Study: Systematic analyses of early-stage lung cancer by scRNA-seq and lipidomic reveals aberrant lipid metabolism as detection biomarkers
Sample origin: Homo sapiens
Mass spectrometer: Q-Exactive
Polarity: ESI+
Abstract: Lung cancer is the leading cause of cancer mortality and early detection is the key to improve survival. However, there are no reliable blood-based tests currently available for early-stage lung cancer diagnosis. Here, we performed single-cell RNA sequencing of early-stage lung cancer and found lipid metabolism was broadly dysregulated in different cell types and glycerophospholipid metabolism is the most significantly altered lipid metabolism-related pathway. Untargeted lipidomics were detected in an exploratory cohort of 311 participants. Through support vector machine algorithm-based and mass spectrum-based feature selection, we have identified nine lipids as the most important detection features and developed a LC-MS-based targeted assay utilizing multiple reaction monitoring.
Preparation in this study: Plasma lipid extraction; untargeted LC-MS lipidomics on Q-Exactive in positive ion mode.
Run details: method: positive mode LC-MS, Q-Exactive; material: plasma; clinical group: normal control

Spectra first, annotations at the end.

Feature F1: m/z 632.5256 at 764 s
67.0551, 0.765 C5H7+
69.0707, 0.309 C5H9+
79.0550, 0.370 C6H7+
81.0706, 1.000 C6H9+
83.0862, 0.244 C6H11+
93.0705, 0.551 C7H9+
95.0862, 0.785 C7H11+
107.0860, 0.253 C8H11+
109.1018, 0.343 C8H13+
121.1013, 0.330 C9H13+
335.2581, 0.603 C21H35O3+
337.2734, 0.746 C21H37O3+
597.4889, 0.814 C39H65O4+ (H2O + NH3 lost)
615.5032, 0.240 C39H67O5+ (NH3 lost)
Feature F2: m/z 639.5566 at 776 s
57.0707, 0.186 C4H9+
69.0707, 0.158 C5H9+
71.0863, 0.247 C5H11+
81.0706, 0.285 C6H9+
83.0862, 0.279 C6H11+
85.1019, 0.387 C6H13+
95.0863, 0.374 C7H11+
97.1015, 0.156 C7H13+
109.1016, 0.191 C8H13+
338.3394, 0.215
341.3053, 0.644 C21H41O3+
355.2838, 0.398 C21H39O4+
621.5458, 1.000 C39H73O5+ (H2O lost)
622.5489, 0.279
Feature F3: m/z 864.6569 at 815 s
60.0816, 0.039
86.0972, 0.231 C5H12N+
88.1126, 0.021
91.9298, 0.034
104.1076, 0.191 C5H14NO+
125.0002, 0.124 C2H6O4P+
146.9823, 0.034
184.0737, 1.000
185.0770, 0.028
524.3734, 0.023
807.6201, 0.020
864.6630, 0.112
Feature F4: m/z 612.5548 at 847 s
57.0708, 0.284 C4H9+
59.0613, 0.293
69.0706, 0.255 C5H9+
71.0864, 0.296 C5H11+
81.0707, 0.276 C6H9+
83.0862, 0.300 C6H11+
88.1128, 0.172
91.0583, 0.192
95.0864, 0.339 C7H11+
102.1285, 0.305
313.2740, 1.000 C19H37O3+
339.2896, 0.771 C21H39O3+
577.5192, 0.808 C37H69O4+ (H2O + NH3 lost)
578.5215, 0.165
Feature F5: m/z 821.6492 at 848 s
59.0613, 1.000 C2H7N2+
81.0707, 0.051 C6H9+
86.0972, 0.309 C5H12N+
88.1128, 0.088 C5H14N+
95.0863, 0.059 C7H11+
125.0004, 0.069
146.9820, 0.182
184.0737, 0.818
185.0773, 0.050
363.2495, 0.066
638.5856, 0.169
762.5795, 0.100 C43H82NNaO6P+ (C3H9N lost)
763.5932, 0.048
821.6548, 0.227 C46H91N2NaO6P+ (precursor)
Feature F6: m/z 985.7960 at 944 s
71.0864, 0.190 C5H11+
81.0705, 0.207 C6H9+
88.1128, 1.000 C5H14N+
95.0861, 0.377 C7H11+
102.1282, 0.329 C6H16N+
109.1016, 0.178 C8H13+
132.9051, 0.188
363.2515, 0.200 C17H35N2O6+
551.5035, 0.183 C35H67O4+
657.5146, 0.324 C41H69O6+
713.4214, 0.290
913.7457, 0.451 C59H97N2O5+ (C4H8O lost)
914.7443, 0.265 C63H96NO3+ (H9NO3 lost)
949.7097, 0.193
Feature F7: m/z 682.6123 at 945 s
81.0707, 0.367 C6H9+
95.0862, 0.448 C7H11+
105.0706, 0.209 C8H9+
109.1017, 0.347 C8H13+
132.1386, 0.385
133.1014, 0.213 C10H13+
135.1172, 0.253 C10H15+
147.1171, 0.419 C11H15+
159.1171, 0.351 C12H15+
161.1328, 0.330 C12H17+
367.3367, 0.843 C27H43+
369.3524, 1.000 C27H45+
370.3560, 0.196
385.3470, 0.350 C27H45O+
Feature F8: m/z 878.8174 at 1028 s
67.0551, 0.336 C5H7+
69.0707, 0.358 C5H9+
71.0863, 0.470 C5H11+
81.0707, 0.488 C6H9+
83.0863, 0.387 C6H11+
85.1019, 0.308 C6H13+
95.0862, 0.613 C7H11+
97.1018, 0.251 C7H13+
109.1017, 0.311 C8H13+
577.5200, 0.980 C37H69O4+
578.5237, 0.245
579.5356, 1.000 C37H71O4+
605.5512, 0.983 C39H73O4+
606.5538, 0.235
Feature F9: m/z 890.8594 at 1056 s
69.0707, 0.204 C5H9+
71.0863, 0.484 C5H11+
81.0704, 0.108 C6H9+
83.0862, 0.251 C6H11+
85.1020, 0.390 C6H13+
88.1127, 0.202
91.9297, 0.398
95.0861, 0.227 C7H11+
97.1021, 0.200 C7H13+
111.1178, 0.076 C8H15+
591.5735, 1.000 C39H75O3+
592.5732, 0.225 C38H74NO3+
593.5811, 0.077
603.5387, 0.100
Feature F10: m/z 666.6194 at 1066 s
59.0612, 0.097
71.0862, 0.080 C5H11+
81.0705, 0.191 C6H9+
83.0863, 0.096 C6H11+
91.9308, 0.255
95.0863, 0.265 C7H11+
102.1286, 0.220
109.1018, 0.200 C8H13+
123.1172, 0.098 C9H15+
135.1169, 0.112 C10H15+
147.1172, 0.233 C11H15+
161.1329, 0.254 C12H17+
369.3518, 1.000 C27H45+
370.3559, 0.093
Feature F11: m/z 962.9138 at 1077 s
67.0551, 0.312 C5H7+
69.0707, 0.343 C5H9+
71.0864, 0.473 C5H11+
81.0708, 0.500 C6H9+
83.0863, 0.402 C6H11+
85.1020, 0.423 C6H13+
95.0862, 0.708 C7H11+
97.1019, 0.286 C7H13+
109.1015, 0.350 C8H13+
577.5207, 1.000 C37H69O4+
605.5547, 0.292 C39H73O4+
663.6299, 0.993 C43H83O4+
664.6339, 0.281
689.6469, 0.784 C45H85O4+

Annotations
F1 (632.5256): The ion is C39H70NO5+. Likely class: Glycerolipids.
F2 (639.5566): The ion is C39H75O6+. Likely class: Glycerolipids. Confidence 0.94.
F3 (864.6569): Ion C50H91NO8P+, likely [M+H]+ of C50H90NO8P; structure open. Likely class: Glycerophospholipids.
F4 (612.5548): The ion is C37H74NO5+. Likely class: Glycerolipids. Confidence 1.00.
F5 (821.6492): Ion C46H91N2NaO6P+, likely [M+Na]+ of C46H91N2O6P; structure open. Likely class: Sphingolipids.
F6 (985.7960): The ion is C63H105N2O6+. Another ion of the same compound would help confirm this. Confidence 0.94.
F7 (682.6123): The ion is C45H80NO3+. Likely class: Steroids and steroid derivatives.
F8 (878.8174): The ion is C55H108NO6+. Likely class: Glycerolipids. Confidence 0.99.
F9 (890.8594): The ion is C57H112NO5+. Likely class: Glycerolipids.
F10 (666.6194): The ion is C45H80NO2+. Likely class: Steroids and steroid derivatives. Confidence 1.00.
F11 (962.9138): Lipid: TG 58:1 (C61H116O6, [M+NH4]+).
